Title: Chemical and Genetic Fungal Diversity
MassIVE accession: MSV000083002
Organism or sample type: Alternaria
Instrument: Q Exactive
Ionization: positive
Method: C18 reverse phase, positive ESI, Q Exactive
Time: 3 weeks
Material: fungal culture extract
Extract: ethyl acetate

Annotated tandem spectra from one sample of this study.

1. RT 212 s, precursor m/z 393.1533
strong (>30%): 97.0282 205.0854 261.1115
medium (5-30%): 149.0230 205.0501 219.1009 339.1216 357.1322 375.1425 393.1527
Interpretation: Main product ions: 205.0854 C12H13O3+, 97.0282 C5H5O2+. Ion C20H25O8+, likely [M+H]+ of C20H24O8; structure open. Estimated probability 0.95.

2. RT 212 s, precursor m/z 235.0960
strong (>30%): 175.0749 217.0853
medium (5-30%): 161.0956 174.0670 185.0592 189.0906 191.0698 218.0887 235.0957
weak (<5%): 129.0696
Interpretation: Peaks explained: 217.0853 C13H13O3+, 175.0749 C11H11O2+. Composition C13H15O4+; not identified further. Estimated probability 1.00.

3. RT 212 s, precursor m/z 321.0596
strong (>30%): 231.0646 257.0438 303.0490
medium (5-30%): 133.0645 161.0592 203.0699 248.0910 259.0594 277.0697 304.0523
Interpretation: Assigned ions: 303.0490 C15H11O7+, 231.0646 C13H11O4+. Ion C15H13O8+, likely [M+H]+ of C15H12O8; structure open. Class: Benzene and substituted derivatives. Estimated probability 0.96.
Candidates for C15H12O8 [M+H]+, with the chance of each: alternarian acid, COc1cc(O)c(C(=O)O)c(-c2c(C)cc(C(=O)O)oc2=O)c1: 30%; Alternatain B, COc1cc(O)c(C(=O)O)c(-c2cc(=O)oc(C(=O)O)c2C)c1: 7%; COc1cc(O)c(C(=O)O)c(-c2c(C)cc(=O)oc2C(=O)O)c1: 4%; COc1cc(O)cc(-c2c(C)cc(C(=O)O)oc2=O)c1C(=O)O: 4%; COc1cc(O)c2c(=O)oc(C(=O)O)c(C(C)=CC(=O)O)c2c1: 3%; other: 52%

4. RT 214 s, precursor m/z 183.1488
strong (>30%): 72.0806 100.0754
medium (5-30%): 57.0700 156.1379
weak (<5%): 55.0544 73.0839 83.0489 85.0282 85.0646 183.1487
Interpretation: Main product ions: 100.0754 C5H10NO+, 72.0806 C4H10N+, 57.0700 C4H9+. Composition C10H19N2O+; not identified further. Estimated probability 1.00.

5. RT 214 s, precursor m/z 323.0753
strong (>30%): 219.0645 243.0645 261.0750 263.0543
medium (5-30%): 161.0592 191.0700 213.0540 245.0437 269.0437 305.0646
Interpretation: Assigned ions: 261.0750 C14H13O5+, 219.0645 C12H11O4+. Ion C15H15O8+, likely [M+H]+ of C15H14O8; structure open. Estimated probability 0.98.
Candidates for C15H14O8 [M+H]+, with the chance of each: COc1cc(O)c(C(=O)O)c(C2=CC(=O)OC2(C)CC(=O)O)c1: 32%; COc1cc(O)c2c(c1)C1(CC(=O)O)OC(=O)CC1(C)OC2=O: 8%; COc1cc(O)c2c(c1)C(=CC(=O)O)C(C)(CC(=O)O)OC2=O: 6%; other: 54%

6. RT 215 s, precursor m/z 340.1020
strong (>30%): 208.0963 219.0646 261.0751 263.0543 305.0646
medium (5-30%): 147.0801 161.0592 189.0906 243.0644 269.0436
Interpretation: Assigned ions: 305.0646 C15H13O7+, 261.0751 C14H13O5+, 208.0963 C11H14NO3+. Composition C15H18NO8+; not identified further. Estimated probability 1.00.

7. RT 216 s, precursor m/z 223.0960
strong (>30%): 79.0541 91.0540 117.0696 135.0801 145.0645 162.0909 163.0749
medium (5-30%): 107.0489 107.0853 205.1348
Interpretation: Peaks explained: 145.0645 C10H9O+, 117.0696 C9H9+. Composition C12H15O4+; not identified further. Estimated probability 1.00.

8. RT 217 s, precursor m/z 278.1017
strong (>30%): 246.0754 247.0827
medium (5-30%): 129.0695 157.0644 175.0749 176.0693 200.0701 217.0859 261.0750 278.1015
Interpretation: Assigned ions: 261.0750 C14H13O5+, 246.0754 C13H12NO4+, 217.0859 C13H13O3+, 175.0749 C11H11O2+, 157.0644 C11H9O+, 129.0695 C10H9+. Composition C14H16NO5+; not identified further. Estimated probability 0.96.

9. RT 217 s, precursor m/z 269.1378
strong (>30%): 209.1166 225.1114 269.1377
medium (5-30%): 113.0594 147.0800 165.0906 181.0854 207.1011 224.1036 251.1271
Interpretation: Fragments: 225.1114 C12H17O4+, 209.1166 C12H17O3+. Composition C14H21O5+; not identified further. Estimated probability 1.00.

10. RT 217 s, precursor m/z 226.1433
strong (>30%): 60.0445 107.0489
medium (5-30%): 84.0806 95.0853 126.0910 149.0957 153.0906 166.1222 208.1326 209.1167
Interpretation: Peaks explained: 149.0957 C10H13O+, 107.0489 C7H7O+, 60.0445 C2H6NO+. Composition C12H20NO3+; not identified further. Estimated probability 0.98.

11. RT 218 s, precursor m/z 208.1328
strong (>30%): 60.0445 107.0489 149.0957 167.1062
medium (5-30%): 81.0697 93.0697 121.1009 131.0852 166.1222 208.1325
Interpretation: Fragment formulas: 149.0957 C10H13O+, 107.0489 C7H7O+. Composition C12H18NO2+; not identified further. Estimated probability 0.97.

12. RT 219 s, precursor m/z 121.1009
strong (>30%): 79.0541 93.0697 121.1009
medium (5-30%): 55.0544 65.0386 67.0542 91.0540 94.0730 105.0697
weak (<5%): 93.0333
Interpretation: Fragment formulas: 105.0697 C8H9+, 93.0697 C7H9+, 91.0540 C7H7+, 79.0541 C6H7+, 65.0386 C5H5+, 55.0544 C4H7+. Composition C9H13+; not identified further. Estimated probability 1.00. May be an in-source fragment of 11.
